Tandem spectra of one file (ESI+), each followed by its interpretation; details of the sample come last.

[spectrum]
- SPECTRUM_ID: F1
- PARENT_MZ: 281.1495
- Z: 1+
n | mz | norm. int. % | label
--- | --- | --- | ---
1 | 281.1501 | 100 | C14H21N2O4+ precursor
2 | 263.1398 | 18 | C14H19N2O3+ (loss of H2O)
3 | 245.1292 | 9 | C14H17N2O2+ (loss of 2 H2O)
4 | 235.1445 | 9 | C13H19N2O2+ (loss of CH2O2)
5 | 221.1290 | 26 | C12H17N2O2+ (loss of C2H4O2)
6 | 203.1186 | 9 | C12H15N2O+ (loss of C2H6O3)
7 | 195.1133 | 7 | C10H15N2O2+ (loss of C4H6O2)
8 | 191.1184 | 5 | C11H15N2O+ (loss of C3H6O3)
9 | 175.1234 | 11 | C11H15N2+ (loss of C3H6O4)
10 | 154.0869 | 6 | C8H12NO2+ (loss of C6H9NO2)
-> Ion formula C14H21N2O4+; adduct and structure open. Observed at 8.1 min.

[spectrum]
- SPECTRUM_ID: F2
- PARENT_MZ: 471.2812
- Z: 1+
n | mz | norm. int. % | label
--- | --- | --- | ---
1 | 245.1135 | 37 | C10H17N2O5+
2 | 243.1346 | 96 | C11H19N2O4+
3 | 229.1555 | 19 | C11H21N2O3+
4 | 227.1037 | 19 | C10H15N2O4+
5 | 215.1397 | 42 | C10H19N2O3+
6 | 213.1241 | 22 | C10H17N2O3+
7 | 199.1078 | 12 | C9H15N2O3+
8 | 116.0712 | 47 | C5H10NO2+
9 | 86.0972 | 100 | C5H12N+
10 | 70.0659 | 73 | C4H8N+
-> Ion C22H39N4O7+, likely [M+H]+ of C22H38N4O7; structure open. Observed at 8.1 min.

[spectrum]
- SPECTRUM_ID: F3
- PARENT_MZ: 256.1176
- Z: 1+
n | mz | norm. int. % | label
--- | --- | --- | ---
1 | 256.1193 | 100 | C12H18NO5+ precursor
2 | 238.1283 | 7 | 
3 | 238.1076 | 5 | C12H16NO4+ (loss of H2O)
4 | 210.1126 | 14 | C11H16NO3+ (loss of CH2O2)
5 | 196.1166 | 5 | 
6 | 178.1062 | 9 | 
7 | 164.1072 | 4 | C10H14NO+ (loss of C2H4O4)
8 | 144.1024 | 26 | C7H14NO2+ (loss of C5H4O3)
9 | 142.0504 | 14 | C6H8NO3+ (loss of C6H10O2)
10 | 86.0972 | 9 | C5H12N+ (loss of C7H6O5)
-> Ion C12H18NO5+, likely [M+H]+ of C12H17NO5; structure open. Likely class: Carboxylic acids and derivatives. Observed at 8.2 min.

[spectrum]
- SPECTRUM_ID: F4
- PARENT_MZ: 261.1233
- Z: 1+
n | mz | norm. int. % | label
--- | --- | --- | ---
1 | 261.1253 | 100 | C14H17N2O3+ precursor
2 | 215.1187 | 38 | C13H15N2O+ (loss of CH2O2)
3 | 215.0705 | 24 | C13H11O3+ (loss of CH6N2)
4 | 201.0550 | 50 | C12H9O3+ (loss of C2H8N2)
5 | 173.0601 | 27 | C11H9O2+ (loss of C3H8N2O)
6 | 160.1339 | 24 | 
7 | 136.0761 | 32 | C8H10NO+ (loss of C6H7NO2)
8 | 120.0813 | 58 | C8H10N+ (loss of C6H7NO3)
9 | 86.0972 | 46 | C5H12N+ (loss of C9H5NO3)
10 | 70.0660 | 36 | C4H8N+ (loss of C10H9NO3)
-> Ion formula C14H17N2O3+; adduct and structure open. Possibly formed in the source. Observed at 8.2 min.

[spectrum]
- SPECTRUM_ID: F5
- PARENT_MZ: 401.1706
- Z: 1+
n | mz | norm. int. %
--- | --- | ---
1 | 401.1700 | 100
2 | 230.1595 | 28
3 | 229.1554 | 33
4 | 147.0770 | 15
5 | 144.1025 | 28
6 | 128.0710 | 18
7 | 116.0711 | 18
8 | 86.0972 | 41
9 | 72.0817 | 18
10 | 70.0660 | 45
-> Unknown. Observed at 8.2 min.

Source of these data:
Source given for the study: cereal vinegar sediment (food)
Acquired on: Q Exactive HF-X
Material: cereal vinegar sediment
Extract: 80% methanol
Method: positive mode, HSS T3, Q Exactive HF-X
Project: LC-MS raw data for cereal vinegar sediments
